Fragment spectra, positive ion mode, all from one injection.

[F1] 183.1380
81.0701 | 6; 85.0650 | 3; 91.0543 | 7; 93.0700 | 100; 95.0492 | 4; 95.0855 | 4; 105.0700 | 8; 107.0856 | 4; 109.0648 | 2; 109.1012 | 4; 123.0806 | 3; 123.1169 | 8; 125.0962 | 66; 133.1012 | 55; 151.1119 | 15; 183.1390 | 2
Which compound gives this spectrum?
The ion is C11H19O2+. Estimated probability 1.00. Elutes at 8.1 min.
Peak formulas, by exact mass: m/z 81.0701 C6H9+; m/z 91.0543 C7H7+ (loss of C4H12O2); m/z 93.0700 C7H9+ (loss of C4H10O2); m/z 95.0855 C7H11+ (loss of C4H8O2); m/z 105.0700 C8H9+ (loss of C3H10O2); m/z 123.1169 C9H15+ (loss of C2H4O2); m/z 125.0962 C8H13O+ (loss of C3H6O); m/z 133.1012 C10H13+ (loss of CH6O2); m/z 151.1119 C10H15O+ (loss of CH4O); m/z 183.1390 C11H19O2+ precursor

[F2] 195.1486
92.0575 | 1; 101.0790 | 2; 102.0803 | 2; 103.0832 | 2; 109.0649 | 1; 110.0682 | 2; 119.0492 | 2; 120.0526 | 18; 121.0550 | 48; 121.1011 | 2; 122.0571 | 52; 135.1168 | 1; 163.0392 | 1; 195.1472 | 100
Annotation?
Unknown. Elutes at 8.0 min.

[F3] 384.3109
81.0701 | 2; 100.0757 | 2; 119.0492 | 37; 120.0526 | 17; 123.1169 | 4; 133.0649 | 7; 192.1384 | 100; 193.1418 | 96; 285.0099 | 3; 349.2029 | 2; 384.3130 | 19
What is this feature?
No confident match or formula. Elutes at 8.1 min.

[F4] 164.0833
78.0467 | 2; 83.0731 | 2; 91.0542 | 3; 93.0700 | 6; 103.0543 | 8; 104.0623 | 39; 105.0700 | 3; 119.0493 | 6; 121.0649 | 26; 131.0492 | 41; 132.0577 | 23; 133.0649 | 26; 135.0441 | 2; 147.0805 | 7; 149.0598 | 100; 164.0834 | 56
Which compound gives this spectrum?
Precursor ion composition C10H12O2+; no structure assigned. Elutes at 8.1 min.
Peak formulas, by exact mass: m/z 93.0700 C7H9+ (loss of C3H3O2); m/z 103.0543 C8H7+ (loss of C2H5O2); m/z 104.0623 C8H8+•; m/z 119.0493 C8H7O+ (loss of C2H5O); m/z 121.0649 C8H9O+ (loss of C2H3O); m/z 131.0492 C9H7O+ (loss of CH5O); m/z 132.0577 C9H8O+•; m/z 133.0649 C9H9O+ (loss of CH3O); m/z 147.0805 C10H11O+ (loss of HO); m/z 149.0598 C9H9O2+ (loss of CH3); m/z 164.0834 C10H12O2+ precursor

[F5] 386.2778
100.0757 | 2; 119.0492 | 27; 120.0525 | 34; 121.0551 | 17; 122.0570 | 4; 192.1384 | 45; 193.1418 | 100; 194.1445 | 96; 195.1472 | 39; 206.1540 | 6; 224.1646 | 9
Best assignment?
No annotation. Elutes at 7.9 min.

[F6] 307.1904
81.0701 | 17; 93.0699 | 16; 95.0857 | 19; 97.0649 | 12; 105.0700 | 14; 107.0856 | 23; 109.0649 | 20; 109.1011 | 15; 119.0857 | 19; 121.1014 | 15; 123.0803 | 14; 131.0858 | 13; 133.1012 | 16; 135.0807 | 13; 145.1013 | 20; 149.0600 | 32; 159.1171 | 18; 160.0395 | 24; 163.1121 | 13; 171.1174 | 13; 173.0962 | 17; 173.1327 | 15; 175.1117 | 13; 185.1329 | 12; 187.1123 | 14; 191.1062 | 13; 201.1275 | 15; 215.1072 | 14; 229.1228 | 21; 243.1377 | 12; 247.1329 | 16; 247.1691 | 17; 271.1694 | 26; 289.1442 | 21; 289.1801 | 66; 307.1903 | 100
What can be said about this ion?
The ion is C18H27O4+. Estimated probability 1.00. Elutes at 8.0 min.
Peak formulas, by exact mass: m/z 81.0701 C6H9+; m/z 93.0699 C7H9+; m/z 95.0857 C7H11+; m/z 97.0649 C6H9O+; m/z 105.0700 C8H9+; m/z 107.0856 C8H11+; m/z 109.0649 C7H9O+; m/z 109.1011 C8H13+; m/z 119.0857 C9H11+; m/z 121.1014 C9H13+; m/z 123.0803 C8H11O+; m/z 131.0858 C10H11+; m/z 133.1012 C10H13+; m/z 135.0807 C9H11O+; m/z 145.1013 C11H13+; m/z 149.0600 C9H9O2+; m/z 159.1171 C12H15+; m/z 163.1121 C11H15O+; m/z 171.1174 C13H15+; m/z 173.0962 C12H13O+; m/z 173.1327 C13H17+; m/z 175.1117 C12H15O+; m/z 185.1329 C14H17+; m/z 187.1123 C13H15O+; m/z 191.1062 C12H15O2+; m/z 201.1275 C14H17O+; m/z 229.1228 C15H17O2+ (loss of C3H10O2); m/z 243.1377 C16H19O2+ (loss of C2H8O2); m/z 247.1329 C15H19O3+ (loss of C3H8O); m/z 247.1691 C16H23O2+ (loss of C2H4O2); m/z 271.1694 C18H23O2+ (loss of 2 H2O); m/z 289.1801 C18H25O3+ (loss of H2O); m/z 307.1903 C18H27O4+ precursor

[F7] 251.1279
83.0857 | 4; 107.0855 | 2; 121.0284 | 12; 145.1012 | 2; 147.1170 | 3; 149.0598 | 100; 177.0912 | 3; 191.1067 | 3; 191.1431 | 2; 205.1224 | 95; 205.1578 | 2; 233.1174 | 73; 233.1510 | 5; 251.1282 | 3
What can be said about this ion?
C14H19O4+; most likely C14H18O4 as [M+H]+. No structure assigned. Likely class: Organooxygen compounds. Estimated probability 0.99. Elutes at 8.2 min.
Peak formulas, by exact mass: m/z 121.0284 C7H5O2+; m/z 149.0598 C9H9O2+; m/z 205.1224 C13H17O2+ (loss of CH2O2); m/z 233.1174 C14H17O3+ (loss of H2O); m/z 251.1282 C14H19O4+ precursor
Ranked candidates for C14H18O4 [M+H]+: 5-(4-ethoxyphenyl)-3-methyl-5-oxopentanoic acid, CCOc1ccc(C(=O)CC(C)CC(=O)O)cc1 (22%); 6-(4-ethoxyphenyl)-6-oxohexanoic acid, CCOc1ccc(C(=O)CCCCC(=O)O)cc1 (17%); other (61%)

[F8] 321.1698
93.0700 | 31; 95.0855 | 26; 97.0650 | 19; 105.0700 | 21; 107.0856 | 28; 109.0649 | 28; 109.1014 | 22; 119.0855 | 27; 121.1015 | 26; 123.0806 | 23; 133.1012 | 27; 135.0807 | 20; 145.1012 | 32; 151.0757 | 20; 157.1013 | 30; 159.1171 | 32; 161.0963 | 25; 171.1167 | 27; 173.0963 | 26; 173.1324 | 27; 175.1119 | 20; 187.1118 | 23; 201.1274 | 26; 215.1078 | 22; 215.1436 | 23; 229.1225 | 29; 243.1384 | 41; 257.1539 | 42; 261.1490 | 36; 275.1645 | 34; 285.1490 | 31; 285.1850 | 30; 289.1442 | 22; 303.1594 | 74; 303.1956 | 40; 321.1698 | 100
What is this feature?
The ion is C18H25O5+. Estimated probability 1.00. Elutes at 7.9 min.
Peak formulas, by exact mass: m/z 93.0700 C7H9+; m/z 95.0855 C7H11+; m/z 97.0650 C6H9O+; m/z 105.0700 C8H9+; m/z 107.0856 C8H11+; m/z 109.0649 C7H9O+; m/z 109.1014 C8H13+; m/z 119.0855 C9H11+; m/z 121.1015 C9H13+; m/z 123.0806 C8H11O+; m/z 133.1012 C10H13+; m/z 135.0807 C9H11O+; m/z 145.1012 C11H13+; m/z 151.0757 C9H11O2+; m/z 157.1013 C12H13+; m/z 159.1171 C12H15+; m/z 161.0963 C11H13O+; m/z 171.1167 C13H15+; m/z 173.0963 C12H13O+; m/z 173.1324 C13H17+; m/z 175.1119 C12H15O+; m/z 187.1118 C13H15O+; m/z 201.1274 C14H17O+; m/z 215.1078 C14H15O2+; m/z 215.1436 C15H19O+; m/z 229.1225 C15H17O2+ (loss of C3H8O3); m/z 243.1384 C16H19O2+ (loss of C2H6O3); m/z 257.1539 C17H21O2+ (loss of CH2O2 + H2O); m/z 261.1490 C16H21O3+ (loss of C2H4O2); m/z 275.1645 C17H23O3+ (loss of CH2O2); m/z 285.1490 C18H21O3+ (loss of 2 H2O); m/z 289.1442 C17H21O4+ (loss of CH4O); m/z 303.1594 C18H23O4+ (loss of H2O); m/z 321.1698 C18H25O5+ precursor

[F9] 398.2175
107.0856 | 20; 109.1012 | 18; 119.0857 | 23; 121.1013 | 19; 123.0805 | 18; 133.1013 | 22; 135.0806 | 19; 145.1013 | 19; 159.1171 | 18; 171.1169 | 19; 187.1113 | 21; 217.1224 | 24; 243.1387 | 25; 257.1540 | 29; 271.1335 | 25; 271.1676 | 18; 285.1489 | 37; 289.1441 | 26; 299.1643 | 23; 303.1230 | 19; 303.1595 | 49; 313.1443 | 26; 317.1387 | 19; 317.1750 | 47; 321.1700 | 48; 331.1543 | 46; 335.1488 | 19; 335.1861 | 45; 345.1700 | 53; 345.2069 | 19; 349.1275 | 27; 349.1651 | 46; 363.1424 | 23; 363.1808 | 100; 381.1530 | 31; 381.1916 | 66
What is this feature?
C20H32NO7+; most likely C20H28O7 as [M+NH4]+. No structure assigned. Estimated probability 0.99. Elutes at 7.9 min.
Peak formulas, by exact mass: m/z 107.0856 C8H11+; m/z 109.1012 C8H13+; m/z 119.0857 C9H11+; m/z 121.1013 C9H13+; m/z 123.0805 C8H11O+; m/z 133.1013 C10H13+; m/z 135.0806 C9H11O+; m/z 145.1013 C11H13+; m/z 159.1171 C12H15+; m/z 171.1169 C13H15+; m/z 187.1113 C13H15O+; m/z 217.1224 C14H17O2+; m/z 257.1540 C17H21O2+; m/z 271.1335 C17H19O3+; m/z 285.1489 C18H21O3+; m/z 289.1441 C17H21O4+; m/z 299.1643 C19H23O3+ (loss of CH9NO4); m/z 303.1230 C17H19O5+ (loss of C3H13NO2); m/z 303.1595 C18H23O4+ (loss of C2H9NO3); m/z 313.1443 C19H21O4+ (loss of CH11NO3); m/z 317.1387 C18H21O5+ (loss of C2H11NO2); m/z 317.1750 C19H25O4+ (loss of CH7NO3); m/z 321.1700 C18H25O5+ (loss of C2H7NO2); m/z 331.1543 C19H23O5+ (loss of CH9NO2); m/z 335.1488 C18H23O6+ (loss of C2H9NO); m/z 335.1861 C19H27O5+ (loss of CH5NO2); m/z 345.1700 C20H25O5+ (loss of 2 H2O + NH3); m/z 349.1651 C19H25O6+ (loss of CH7NO); m/z 363.1808 C20H27O6+ (loss of H2O + NH3); m/z 381.1916 C20H29O7+ (loss of NH3)

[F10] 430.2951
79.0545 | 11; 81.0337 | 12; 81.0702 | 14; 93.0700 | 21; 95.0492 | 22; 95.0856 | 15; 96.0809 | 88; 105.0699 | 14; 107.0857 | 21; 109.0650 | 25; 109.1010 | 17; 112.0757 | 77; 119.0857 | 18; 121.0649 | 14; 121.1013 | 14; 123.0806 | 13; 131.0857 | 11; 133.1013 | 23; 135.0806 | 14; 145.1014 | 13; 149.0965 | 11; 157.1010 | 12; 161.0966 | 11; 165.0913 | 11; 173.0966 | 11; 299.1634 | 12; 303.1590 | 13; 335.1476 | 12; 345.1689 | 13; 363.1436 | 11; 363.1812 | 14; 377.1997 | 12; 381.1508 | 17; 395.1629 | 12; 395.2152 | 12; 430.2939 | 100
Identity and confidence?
The ion is C26H40NO4+. Estimated probability 0.98. Elutes at 8.0 min.
Peak formulas, by exact mass: m/z 79.0545 C6H7+; m/z 81.0337 C5H5O+; m/z 81.0702 C6H9+; m/z 93.0700 C7H9+; m/z 95.0492 C6H7O+; m/z 95.0856 C7H11+; m/z 96.0809 C6H10N+; m/z 105.0699 C8H9+; m/z 107.0857 C8H11+; m/z 109.0650 C7H9O+; m/z 109.1010 C8H13+; m/z 112.0757 C6H10NO+; m/z 119.0857 C9H11+; m/z 121.0649 C8H9O+; m/z 121.1013 C9H13+; m/z 123.0806 C8H11O+; m/z 131.0857 C10H11+; m/z 133.1013 C10H13+; m/z 135.0806 C9H11O+; m/z 145.1014 C11H13+; m/z 149.0965 C10H13O+; m/z 157.1010 C12H13+; m/z 161.0966 C11H13O+; m/z 165.0913 C10H13O2+; m/z 173.0966 C12H13O+; m/z 299.1634 C19H23O3+; m/z 303.1590 C18H23O4+; m/z 430.2939 C26H40NO4+ precursor

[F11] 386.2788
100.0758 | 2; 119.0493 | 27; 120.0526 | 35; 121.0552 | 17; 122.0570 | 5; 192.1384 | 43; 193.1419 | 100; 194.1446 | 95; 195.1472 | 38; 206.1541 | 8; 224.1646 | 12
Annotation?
Unassigned. Elutes at 7.9 min.

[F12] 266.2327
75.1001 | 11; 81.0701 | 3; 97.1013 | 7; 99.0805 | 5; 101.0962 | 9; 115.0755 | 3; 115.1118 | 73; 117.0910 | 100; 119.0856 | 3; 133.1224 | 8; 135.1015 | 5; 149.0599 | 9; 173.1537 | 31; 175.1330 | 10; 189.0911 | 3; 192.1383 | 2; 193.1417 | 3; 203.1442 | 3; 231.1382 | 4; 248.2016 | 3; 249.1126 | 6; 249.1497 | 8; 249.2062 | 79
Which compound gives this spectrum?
C13H32NO4+; most likely C13H28O4 as [M+NH4]+. No structure assigned. Likely class: Organooxygen compounds. Estimated probability 0.97. Elutes at 8.1 min.
Peak formulas, by exact mass: m/z 97.1013 C7H13+; m/z 99.0805 C6H11O+; m/z 101.0962 C6H13O+; m/z 115.1118 C7H15O+; m/z 117.0910 C6H13O2+; m/z 133.1224 C7H17O2+; m/z 135.1015 C6H15O3+; m/z 173.1537 C10H21O2+ (loss of C3H11NO2); m/z 249.2062 C13H29O4+ (loss of NH3)

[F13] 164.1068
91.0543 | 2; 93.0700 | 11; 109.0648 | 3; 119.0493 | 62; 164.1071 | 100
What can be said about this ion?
The ion is C10H14NO+. Likely class: Benzene and substituted derivatives. Estimated probability 1.00. Elutes at 7.9 min.
Peak formulas, by exact mass: m/z 93.0700 C7H9+ (loss of C3H5NO); m/z 109.0648 C7H9O+ (loss of C3H5N); m/z 119.0493 C8H7O+ (loss of C2H7N); m/z 164.1071 C10H14NO+ precursor

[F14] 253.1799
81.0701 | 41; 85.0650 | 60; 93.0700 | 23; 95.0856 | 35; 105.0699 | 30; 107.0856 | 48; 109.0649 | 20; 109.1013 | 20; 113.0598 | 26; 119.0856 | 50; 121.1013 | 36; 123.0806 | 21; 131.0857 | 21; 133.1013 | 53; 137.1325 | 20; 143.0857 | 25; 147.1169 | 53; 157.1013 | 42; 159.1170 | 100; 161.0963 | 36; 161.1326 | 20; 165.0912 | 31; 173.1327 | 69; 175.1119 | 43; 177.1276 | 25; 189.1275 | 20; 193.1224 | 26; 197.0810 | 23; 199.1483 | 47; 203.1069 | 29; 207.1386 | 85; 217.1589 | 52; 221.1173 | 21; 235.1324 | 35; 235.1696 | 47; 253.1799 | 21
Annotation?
C15H25O3+; most likely C15H24O3 as [M+H]+. No structure assigned. Estimated probability 0.82. Elutes at 8.1 min.
Peak formulas, by exact mass: m/z 81.0701 C6H9+; m/z 85.0650 C5H9O+; m/z 93.0700 C7H9+; m/z 95.0856 C7H11+; m/z 105.0699 C8H9+; m/z 107.0856 C8H11+; m/z 109.0649 C7H9O+; m/z 109.1013 C8H13+; m/z 113.0598 C6H9O2+; m/z 119.0856 C9H11+; m/z 121.1013 C9H13+; m/z 123.0806 C8H11O+; m/z 131.0857 C10H11+; m/z 133.1013 C10H13+; m/z 137.1325 C10H17+; m/z 147.1169 C11H15+; m/z 157.1013 C12H13+ (loss of C3H12O3); m/z 159.1170 C12H15+ (loss of C3H10O3); m/z 161.1326 C12H17+ (loss of C3H8O3); m/z 165.0912 C10H13O2+ (loss of C5H12O); m/z 173.1327 C13H17+ (loss of C2H8O3); m/z 175.1119 C12H15O+ (loss of C3H10O2); m/z 177.1276 C12H17O+ (loss of C3H8O2); m/z 189.1275 C13H17O+ (loss of C2H8O2); m/z 193.1224 C12H17O2+ (loss of C3H8O); m/z 199.1483 C15H19+ (loss of 3 H2O); m/z 207.1386 C13H19O2+ (loss of C2H6O); m/z 217.1589 C15H21O+ (loss of 2 H2O); m/z 235.1696 C15H23O2+ (loss of H2O); m/z 253.1799 C15H25O3+ precursor

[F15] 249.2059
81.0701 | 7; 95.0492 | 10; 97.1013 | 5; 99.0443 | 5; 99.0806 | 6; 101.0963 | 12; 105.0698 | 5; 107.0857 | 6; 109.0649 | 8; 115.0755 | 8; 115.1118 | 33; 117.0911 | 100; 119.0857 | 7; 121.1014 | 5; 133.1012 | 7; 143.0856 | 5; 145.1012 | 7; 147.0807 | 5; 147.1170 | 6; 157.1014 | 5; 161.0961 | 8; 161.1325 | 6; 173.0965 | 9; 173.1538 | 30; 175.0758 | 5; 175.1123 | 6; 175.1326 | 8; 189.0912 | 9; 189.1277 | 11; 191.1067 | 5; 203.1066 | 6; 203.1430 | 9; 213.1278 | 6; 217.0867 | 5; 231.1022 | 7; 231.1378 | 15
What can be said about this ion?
C13H29O4+; most likely C13H28O4 as [M+H]+. No structure assigned. Likely class: Organooxygen compounds. Estimated probability 0.93. Elutes at 8.0 min.
Peak formulas, by exact mass: m/z 81.0701 C6H9+; m/z 95.0492 C6H7O+; m/z 97.1013 C7H13+; m/z 99.0443 C5H7O2+; m/z 99.0806 C6H11O+; m/z 101.0963 C6H13O+; m/z 105.0698 C8H9+; m/z 107.0857 C8H11+; m/z 109.0649 C7H9O+; m/z 115.0755 C6H11O2+; m/z 115.1118 C7H15O+; m/z 117.0911 C6H13O2+; m/z 119.0857 C9H11+; m/z 121.1014 C9H13+; m/z 133.1012 C10H13+; m/z 147.1170 C11H15+; m/z 161.1325 C12H17+ (loss of CH12O4); m/z 173.1538 C10H21O2+ (loss of C3H8O2); m/z 175.1326 C9H19O3+ (loss of C4H10O)

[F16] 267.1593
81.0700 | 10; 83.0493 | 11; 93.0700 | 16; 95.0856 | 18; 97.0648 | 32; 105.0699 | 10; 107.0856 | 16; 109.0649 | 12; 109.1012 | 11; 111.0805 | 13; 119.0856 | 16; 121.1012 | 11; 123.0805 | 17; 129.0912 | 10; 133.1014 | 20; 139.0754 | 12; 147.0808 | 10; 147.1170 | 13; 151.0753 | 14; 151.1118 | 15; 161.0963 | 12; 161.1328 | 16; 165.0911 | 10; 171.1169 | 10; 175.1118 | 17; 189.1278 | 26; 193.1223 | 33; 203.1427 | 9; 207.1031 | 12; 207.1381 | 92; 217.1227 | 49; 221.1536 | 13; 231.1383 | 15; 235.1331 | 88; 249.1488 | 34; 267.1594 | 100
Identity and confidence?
Level 3: related to the [M+H]+ ion of Methyl jasmonate, CCC=CCC1C(=O)CCC1CC(=O)OC, with +C2H2O (+42.0106 Da). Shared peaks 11, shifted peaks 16. So [M+H]+ of C15H22O4. The link is tentative. Elutes at 7.8 min.
Peak formulas, by exact mass: m/z 81.0700 C6H9+; m/z 83.0493 C5H7O+; m/z 93.0700 C7H9+; m/z 95.0856 C7H11+; m/z 97.0648 C6H9O+; m/z 105.0699 C8H9+; m/z 107.0856 C8H11+; m/z 109.0649 C7H9O+; m/z 109.1012 C8H13+; m/z 111.0805 C7H11O+; m/z 119.0856 C9H11+; m/z 121.1012 C9H13+; m/z 123.0805 C8H11O+; m/z 133.1014 C10H13+; m/z 139.0754 C8H11O2+; m/z 147.0808 C10H11O+; m/z 147.1170 C11H15+; m/z 151.0753 C9H11O2+; m/z 151.1118 C10H15O+; m/z 161.0963 C11H13O+; m/z 161.1328 C12H17+; m/z 165.0911 C10H13O2+; m/z 175.1118 C12H15O+ (loss of C3H8O3); m/z 189.1278 C13H17O+ (loss of C2H6O3); m/z 193.1223 C12H17O2+ (loss of C3H6O2); m/z 203.1427 C14H19O+ (loss of CH2O2 + H2O); m/z 207.1381 C13H19O2+ (loss of C2H4O2); m/z 217.1227 C14H17O2+ (loss of CH6O2); m/z 231.1383 C15H19O2+ (loss of 2 H2O); m/z 235.1331 C14H19O3+ (loss of CH4O); m/z 249.1488 C15H21O3+ (loss of H2O); m/z 267.1594 C15H23O4+ precursor

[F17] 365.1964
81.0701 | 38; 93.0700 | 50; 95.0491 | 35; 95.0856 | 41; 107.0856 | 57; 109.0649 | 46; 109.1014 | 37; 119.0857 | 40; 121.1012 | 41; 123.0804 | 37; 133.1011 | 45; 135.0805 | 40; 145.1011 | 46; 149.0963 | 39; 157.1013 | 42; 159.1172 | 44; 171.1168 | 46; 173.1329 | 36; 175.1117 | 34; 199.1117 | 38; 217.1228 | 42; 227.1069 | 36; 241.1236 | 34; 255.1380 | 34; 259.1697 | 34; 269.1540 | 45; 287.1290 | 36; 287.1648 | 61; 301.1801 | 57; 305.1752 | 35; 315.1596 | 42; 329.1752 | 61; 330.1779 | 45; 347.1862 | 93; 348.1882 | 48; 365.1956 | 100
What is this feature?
The ion is C20H29O6+. Estimated probability 1.00. Elutes at 7.8 min.
Peak formulas, by exact mass: m/z 81.0701 C6H9+; m/z 93.0700 C7H9+; m/z 95.0491 C6H7O+; m/z 95.0856 C7H11+; m/z 107.0856 C8H11+; m/z 109.0649 C7H9O+; m/z 109.1014 C8H13+; m/z 119.0857 C9H11+; m/z 121.1012 C9H13+; m/z 123.0804 C8H11O+; m/z 133.1011 C10H13+; m/z 135.0805 C9H11O+; m/z 145.1011 C11H13+; m/z 149.0963 C10H13O+; m/z 157.1013 C12H13+; m/z 159.1172 C12H15+; m/z 171.1168 C13H15+; m/z 173.1329 C13H17+; m/z 175.1117 C12H15O+; m/z 199.1117 C14H15O+; m/z 217.1228 C14H17O2+; m/z 255.1380 C17H19O2+; m/z 259.1697 C17H23O2+; m/z 269.1540 C18H21O2+ (loss of C2H8O4); m/z 287.1290 C17H19O4+ (loss of C3H10O2); m/z 287.1648 C18H23O3+ (loss of C2H6O3); m/z 301.1801 C19H25O3+ (loss of CH2O2 + H2O); m/z 305.1752 C18H25O4+ (loss of C2H4O2); m/z 315.1596 C19H23O4+ (loss of CH6O2); m/z 329.1752 C20H25O4+ (loss of 2 H2O); m/z 347.1862 C20H27O5+ (loss of H2O); m/z 365.1956 C20H29O6+ precursor

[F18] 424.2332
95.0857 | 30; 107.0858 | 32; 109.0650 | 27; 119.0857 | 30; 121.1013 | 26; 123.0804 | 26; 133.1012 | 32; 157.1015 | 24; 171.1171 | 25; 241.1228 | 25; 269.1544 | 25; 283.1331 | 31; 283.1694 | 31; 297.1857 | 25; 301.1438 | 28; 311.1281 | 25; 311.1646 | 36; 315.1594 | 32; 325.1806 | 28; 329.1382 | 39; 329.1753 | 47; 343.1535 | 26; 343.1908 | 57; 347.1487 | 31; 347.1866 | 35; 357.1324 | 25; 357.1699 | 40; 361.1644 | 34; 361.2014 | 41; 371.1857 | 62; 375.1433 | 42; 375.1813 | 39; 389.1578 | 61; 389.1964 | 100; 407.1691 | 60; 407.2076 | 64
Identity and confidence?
C22H34NO7+; most likely C22H30O7 as [M+NH4]+. No structure assigned. Estimated probability 0.97. Elutes at 7.8 min.
Peak formulas, by exact mass: m/z 95.0857 C7H11+; m/z 107.0858 C8H11+; m/z 109.0650 C7H9O+; m/z 119.0857 C9H11+; m/z 121.1013 C9H13+; m/z 123.0804 C8H11O+; m/z 133.1012 C10H13+; m/z 157.1015 C12H13+; m/z 171.1171 C13H15+; m/z 283.1694 C19H23O2+; m/z 297.1857 C20H25O2+; m/z 311.1281 C19H19O4+; m/z 311.1646 C20H23O3+; m/z 315.1594 C19H23O4+; m/z 325.1806 C21H25O3+ (loss of CH9NO4); m/z 329.1382 C19H21O5+ (loss of C3H13NO2); m/z 329.1753 C20H25O4+ (loss of C2H9NO3); m/z 343.1535 C20H23O5+ (loss of C2H11NO2); m/z 343.1908 C21H27O4+ (loss of CH7NO3); m/z 347.1487 C19H23O6+ (loss of C3H11NO); m/z 347.1866 C20H27O5+ (loss of C2H7NO2); m/z 357.1699 C21H25O5+ (loss of CH9NO2); m/z 361.1644 C20H25O6+ (loss of C2H9NO); m/z 361.2014 C21H29O5+ (loss of CH5NO2); m/z 371.1857 C22H27O5+ (loss of 2 H2O + NH3); m/z 375.1813 C21H27O6+ (loss of CH7NO); m/z 389.1964 C22H29O6+ (loss of H2O + NH3); m/z 407.2076 C22H31O7+ (loss of NH3)

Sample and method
Source given for the study: environmental samples
Mass spectrometer: Q Exactive
Study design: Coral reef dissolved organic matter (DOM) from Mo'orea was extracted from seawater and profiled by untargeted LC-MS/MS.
Setting: coral reef, Mo'orea
Material: seawater DOM (PPL extract)
Method: Q Exactive LC-MS/MS, PPL extract
Title: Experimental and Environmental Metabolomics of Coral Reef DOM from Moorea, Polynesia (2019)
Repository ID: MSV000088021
